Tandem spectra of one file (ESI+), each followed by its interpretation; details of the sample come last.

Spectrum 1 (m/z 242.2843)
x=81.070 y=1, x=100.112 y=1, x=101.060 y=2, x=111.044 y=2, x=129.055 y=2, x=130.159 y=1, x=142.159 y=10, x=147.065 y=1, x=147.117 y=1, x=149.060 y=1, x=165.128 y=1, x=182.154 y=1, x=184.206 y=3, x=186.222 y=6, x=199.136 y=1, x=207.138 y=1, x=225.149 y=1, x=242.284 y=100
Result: Ion formula C16H36N+; adduct and structure open. Estimated probability 1.00. tR 7.7 min.
Peak assignments: 100.112 C6H14N+ | 130.159 C8H20N+ | 142.159 C9H20N+ | 184.206 C12H26N+ (C4H10 lost) | 186.222 C12H28N+ (C4H8 lost) | 242.284 precursor

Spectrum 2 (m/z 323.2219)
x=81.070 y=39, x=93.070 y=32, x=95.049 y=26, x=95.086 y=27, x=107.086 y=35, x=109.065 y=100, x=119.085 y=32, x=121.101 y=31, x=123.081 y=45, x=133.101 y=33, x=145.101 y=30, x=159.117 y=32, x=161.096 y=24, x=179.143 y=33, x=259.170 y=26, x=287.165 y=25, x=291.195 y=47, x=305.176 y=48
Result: Ion formula C19H31O4+; adduct and structure open. Estimated probability 1.00. tR 7.8 min.
Peak assignments: 81.070 C6H9+ | 93.070 C7H9+ | 95.049 C6H7O+ | 95.086 C7H11+ | 107.086 C8H11+ | 109.065 C7H9O+ | 119.085 C9H11+ | 121.101 C9H13+ | 123.081 C8H11O+ | 133.101 C10H13+ | 145.101 C11H13+ | 159.117 C12H15+ | 161.096 C11H13O+ | 179.143 C12H19O+ | 259.170 C17H23O2+ (C2H8O2 lost) | 291.195 C18H27O3+ (CH4O lost)

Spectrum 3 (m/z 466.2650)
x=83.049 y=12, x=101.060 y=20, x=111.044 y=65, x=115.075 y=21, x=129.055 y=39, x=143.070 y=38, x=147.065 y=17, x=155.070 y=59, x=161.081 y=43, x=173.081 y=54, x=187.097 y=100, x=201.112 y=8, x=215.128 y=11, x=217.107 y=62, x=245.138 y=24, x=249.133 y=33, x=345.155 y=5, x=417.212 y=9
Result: C21H40NO10+; most likely C21H36O10 as [M+NH4]+. No structure assigned. Estimated probability 0.99. tR 7.9 min.
Peak assignments: 83.049 C5H7O+ | 101.060 C5H9O2+ | 111.044 C6H7O2+ | 115.075 C6H11O2+ | 143.070 C7H11O3+ | 147.065 C6H11O4+ | 155.070 C8H11O3+ | 161.081 C7H13O4+ | 173.081 C8H13O4+ | 187.097 C9H15O4+ | 201.112 C10H17O4+ | 215.128 C11H19O4+ | 217.107 C10H17O5+ | 245.138 C12H21O5+ | 249.133 C11H21O6+ | 417.212 C20H33O9+ (CH7NO lost)

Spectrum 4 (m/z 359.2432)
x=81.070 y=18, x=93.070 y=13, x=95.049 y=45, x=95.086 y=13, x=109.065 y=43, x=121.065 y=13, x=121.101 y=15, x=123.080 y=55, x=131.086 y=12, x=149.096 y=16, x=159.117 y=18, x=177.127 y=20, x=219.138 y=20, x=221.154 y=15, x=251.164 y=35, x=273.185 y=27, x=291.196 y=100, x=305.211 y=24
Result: C19H35O6+; most likely C19H34O6 as [M+H]+. No structure assigned. Estimated probability 0.97. tR 7.7 min.
Peak assignments: 81.070 C6H9+ | 93.070 C7H9+ | 95.049 C6H7O+ | 95.086 C7H11+ | 109.065 C7H9O+ | 121.065 C8H9O+ | 121.101 C9H13+ | 123.080 C8H11O+ | 131.086 C10H11+ | 149.096 C10H13O+ | 159.117 C12H15+ | 177.127 C12H17O+ | 273.185 C18H25O2+ (CH10O4 lost) | 291.196 C18H27O3+ (CH8O3 lost) | 305.211 C19H29O3+ (3 H2O lost)

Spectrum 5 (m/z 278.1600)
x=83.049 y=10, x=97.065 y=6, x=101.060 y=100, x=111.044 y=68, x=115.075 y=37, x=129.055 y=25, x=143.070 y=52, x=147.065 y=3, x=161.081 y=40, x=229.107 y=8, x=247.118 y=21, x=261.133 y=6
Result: Ion formula C12H24NO6+; adduct and structure open. Class: Fatty Acyls. Estimated probability 1.00. tR 7.8 min.
Peak assignments: 83.049 C5H7O+ | 97.065 C6H9O+ | 101.060 C5H9O2+ | 111.044 C6H7O2+ | 115.075 C6H11O2+ | 143.070 C7H11O3+ | 161.081 C7H13O4+ | 229.107 C11H17O5+ (CH7NO lost) | 247.118 C11H19O6+ (CH5N lost) | 261.133 C12H21O6+ (NH3 lost)

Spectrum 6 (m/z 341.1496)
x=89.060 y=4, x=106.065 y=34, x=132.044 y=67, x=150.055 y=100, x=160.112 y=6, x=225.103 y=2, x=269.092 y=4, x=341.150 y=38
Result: C19H21N2O4+; most likely C19H20N2O4 as [M+H]+. No structure assigned. Estimated probability 0.76. tR 7.8 min.
Peak assignments: 106.065 C7H8N+ | 132.044 C8H6NO+ | 150.055 C8H8NO2+ | 160.112 C11H14N+ | 269.092 C15H13N2O3+ (C4H8O lost) | 341.150 precursor

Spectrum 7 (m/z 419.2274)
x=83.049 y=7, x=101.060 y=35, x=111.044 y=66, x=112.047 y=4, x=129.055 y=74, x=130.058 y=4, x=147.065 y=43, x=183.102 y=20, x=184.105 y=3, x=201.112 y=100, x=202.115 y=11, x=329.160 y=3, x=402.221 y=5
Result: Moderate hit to (AA-BD)2 linear, O=C(O)CCCCC(=O)OCCCCOC(=O)CCCCC(=O)OCCCCO; C20H34O9 as [M+H]+. The formula is firmer than the structure. tR 7.6 min.
Peak assignments: 83.049 C5H7O+ | 101.060 C5H9O2+ | 111.044 C6H7O2+ | 147.065 C6H11O4+ | 183.102 C10H15O3+ | 201.112 C10H17O4+ | 329.160 C16H25O7+ (C4H10O2 lost)

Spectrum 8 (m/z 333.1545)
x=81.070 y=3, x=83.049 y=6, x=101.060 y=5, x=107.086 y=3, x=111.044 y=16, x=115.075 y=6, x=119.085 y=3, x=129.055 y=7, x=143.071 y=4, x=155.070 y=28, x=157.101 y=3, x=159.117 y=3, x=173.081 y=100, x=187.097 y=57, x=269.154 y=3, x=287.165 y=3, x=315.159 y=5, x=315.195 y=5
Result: C15H25O8+; most likely C15H24O8 as [M+H]+. No structure assigned. Class: Carboxylic acids and derivatives. Estimated probability 0.95. tR 7.9 min.
Peak assignments: 83.049 C5H7O+ | 101.060 C5H9O2+ | 111.044 C6H7O2+ | 115.075 C6H11O2+ | 155.070 C8H11O3+ | 173.081 C8H13O4+ | 187.097 C9H15O4+

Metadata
Source given for the study: environmental samples
Mass spectrometer: Q Exactive
Study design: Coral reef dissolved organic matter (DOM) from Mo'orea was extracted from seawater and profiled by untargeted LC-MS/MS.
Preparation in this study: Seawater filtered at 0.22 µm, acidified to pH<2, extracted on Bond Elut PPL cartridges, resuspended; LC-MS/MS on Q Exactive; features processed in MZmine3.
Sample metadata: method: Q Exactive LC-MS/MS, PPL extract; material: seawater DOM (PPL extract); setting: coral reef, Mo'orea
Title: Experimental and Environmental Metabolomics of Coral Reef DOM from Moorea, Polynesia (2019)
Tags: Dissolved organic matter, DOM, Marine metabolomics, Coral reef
